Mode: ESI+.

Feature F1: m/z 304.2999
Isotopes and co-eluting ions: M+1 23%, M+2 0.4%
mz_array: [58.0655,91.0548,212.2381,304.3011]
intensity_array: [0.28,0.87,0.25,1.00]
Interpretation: [M]+ of C21H38N: Benzododecinium, CCCCCCCCCCCC[N+](C)(C)Cc1ccccc1, or an isomer much like it. Class: Benzene and substituted derivatives. It comes off at 143 s. Collision energy 35.
Structure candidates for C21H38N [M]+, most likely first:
Benzododecinium, CCCCCCCCCCCC[N+](C)(C)Cc1ccccc1 (0.97)
not listed (0.03)
Fragment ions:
304.3011: precursor
212.2381: C14H30N+
91.0548: C7H7+
58.0655: C3H8N+

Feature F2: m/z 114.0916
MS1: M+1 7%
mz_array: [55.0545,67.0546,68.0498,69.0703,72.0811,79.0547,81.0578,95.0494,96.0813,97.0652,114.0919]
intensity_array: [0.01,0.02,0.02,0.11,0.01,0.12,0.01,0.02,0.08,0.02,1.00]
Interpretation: Composition C6H12NO+; not identified further. It comes off at 144 s. Collision energy 35.
Fragment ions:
114.0919: precursor
97.0652: C6H9O+
96.0813: C6H10N+
79.0547: C6H7+
72.0811: C4H10N+
69.0703: C5H9+
68.0498: C4H6N+
67.0546: C5H7+
55.0545: C4H7+

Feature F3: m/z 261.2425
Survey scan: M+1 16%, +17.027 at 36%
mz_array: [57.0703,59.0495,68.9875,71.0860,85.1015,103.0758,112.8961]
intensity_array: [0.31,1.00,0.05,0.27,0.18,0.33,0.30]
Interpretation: Ion C15H33O3+, likely [M+H]+ of C15H32O3; structure open. Class: Organooxygen compounds. It comes off at 145 s. Collision energy 35.
Structure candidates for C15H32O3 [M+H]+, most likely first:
1-[2-(2-methoxyethoxy)ethoxy]decane, CCCCCCCCCCOCCOCCOC (0.45)
not listed (0.55)
Fragment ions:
103.0758: C5H11O2+
85.1015: C6H13+
71.0860: C5H11+
59.0495: C3H7O+
57.0703: C4H9+

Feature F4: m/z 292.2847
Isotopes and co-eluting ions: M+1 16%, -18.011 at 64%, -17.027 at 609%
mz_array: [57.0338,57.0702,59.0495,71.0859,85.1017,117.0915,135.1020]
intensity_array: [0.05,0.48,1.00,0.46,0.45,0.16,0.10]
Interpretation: Ion C16H38NO3+, likely [M+NH4]+ of C16H34O3; structure open. It comes off at 146 s. Collision energy 35.
Fragment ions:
135.1020: C6H15O3+
117.0915: C6H13O2+
85.1017: C6H13+
71.0859: C5H11+
59.0495: C3H7O+
57.0702: C4H9+
57.0338: C3H5O+

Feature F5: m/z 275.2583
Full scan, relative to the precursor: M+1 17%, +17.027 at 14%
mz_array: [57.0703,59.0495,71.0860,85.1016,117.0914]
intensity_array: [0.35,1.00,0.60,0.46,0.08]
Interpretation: Ion C16H35O3+, likely [M+H]+ of C16H34O3; structure open. It comes off at 146 s. Collision energy 35.
Structure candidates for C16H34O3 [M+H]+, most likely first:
1-(1-decoxypropan-2-yloxy)propan-2-ol, CCCCCCCCCCOCC(C)OCC(C)O (0.11)
CC(C)CCCC(C)CCOCC(C)OCC(C)O (in silico) (0.08)
not listed (0.81)
Fragment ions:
117.0914: C6H13O2+
85.1016: C6H13+
71.0860: C5H11+
59.0495: C3H7O+
57.0703: C4H9+

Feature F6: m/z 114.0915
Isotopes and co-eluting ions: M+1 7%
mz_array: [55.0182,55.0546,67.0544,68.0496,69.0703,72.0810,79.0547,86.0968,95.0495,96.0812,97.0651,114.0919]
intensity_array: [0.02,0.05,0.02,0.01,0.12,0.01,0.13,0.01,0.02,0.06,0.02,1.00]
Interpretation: Composition C6H12NO+; not identified further. It comes off at 148 s. Collision energy 35.
Fragment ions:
114.0919: precursor
97.0651: C6H9O+
96.0812: C6H10N+
86.0968: C5H12N+
79.0547: C6H7+
72.0810: C4H10N+
69.0703: C5H9+
68.0496: C4H6N+
67.0544: C5H7+
55.0546: C4H7+
55.0182: C3H3O+

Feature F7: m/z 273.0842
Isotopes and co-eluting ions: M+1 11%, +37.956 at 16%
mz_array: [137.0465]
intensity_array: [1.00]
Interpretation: Composition C10H9N8O2+; not identified further. Class: Imidazopyrimidines. It comes off at 148 s. Collision energy 35.
Fragment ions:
137.0465: C5H5N4O+

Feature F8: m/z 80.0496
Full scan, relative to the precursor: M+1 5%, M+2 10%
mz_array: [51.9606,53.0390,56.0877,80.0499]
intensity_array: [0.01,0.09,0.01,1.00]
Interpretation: Composition C5H6N+; not identified further. May be an in-source fragment. It comes off at 149 s. Collision energy 35.
Fragment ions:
80.0499: precursor
53.0390: C4H5+

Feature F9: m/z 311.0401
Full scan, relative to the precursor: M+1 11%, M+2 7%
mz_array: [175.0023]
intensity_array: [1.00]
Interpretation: Composition C10H8KN8O2+; not identified further. This ion alone may not settle the call. It comes off at 149 s. Collision energy 35.
Fragment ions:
175.0023: C5H4KN4O+

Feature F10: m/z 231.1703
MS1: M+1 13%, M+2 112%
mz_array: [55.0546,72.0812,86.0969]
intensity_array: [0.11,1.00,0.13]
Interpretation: Ion C11H23N2O3+, likely [M+H]+ of C11H22N2O3; structure open. Class: Carboxylic acids and derivatives. It comes off at 150 s. Collision energy 35.
Structure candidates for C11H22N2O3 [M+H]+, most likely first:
Valylleucine, CC(C)CC(NC(=O)C(N)C(C)C)C(=O)O (0.08)
ValylIsoleucine, CCC(C)C(NC(=O)C(N)C(C)C)C(=O)O (0.05)
not listed (0.87)
Fragment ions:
86.0969: C5H12N+
72.0812: C4H10N+
55.0546: C4H7+

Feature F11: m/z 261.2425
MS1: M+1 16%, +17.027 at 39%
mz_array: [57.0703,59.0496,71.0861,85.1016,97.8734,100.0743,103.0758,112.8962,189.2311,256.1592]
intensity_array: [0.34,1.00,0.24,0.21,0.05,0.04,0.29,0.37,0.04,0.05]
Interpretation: Ion C15H33O3+, likely [M+H]+ of C15H32O3; structure open. Class: Organooxygen compounds. It comes off at 150 s. Collision energy 35.
Structure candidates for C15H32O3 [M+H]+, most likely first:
1-[2-(2-methoxyethoxy)ethoxy]decane, CCCCCCCCCCOCCOCCOC (0.45)
not listed (0.55)
Fragment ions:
103.0758: C5H11O2+
85.1016: C6H13+
71.0861: C5H11+
59.0496: C3H7O+
57.0703: C4H9+

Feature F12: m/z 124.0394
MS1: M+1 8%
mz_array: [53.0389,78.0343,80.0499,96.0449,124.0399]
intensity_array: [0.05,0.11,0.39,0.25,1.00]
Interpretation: [M+H]+, C6H5NO2, O=C(O)c1cccnc1, nicotinic acid [level 2] Could also be Isonicotinic acid (O=C(O)c1ccncc1). Belongs to Organoheterocyclic compounds / Pyridines and derivatives. It comes off at 152 s. Collision energy 35.
Fragment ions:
124.0399: precursor
96.0449: C5H6NO+
80.0499: C5H6N+
78.0343: C5H4N+
53.0389: C4H5+

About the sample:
Species: Vibrio cholerae
Mass spectrometer: Thermo Fusion Orbitrap
Material: bacterial cells
Strain: N16961 background
Method: hilic pos
Sample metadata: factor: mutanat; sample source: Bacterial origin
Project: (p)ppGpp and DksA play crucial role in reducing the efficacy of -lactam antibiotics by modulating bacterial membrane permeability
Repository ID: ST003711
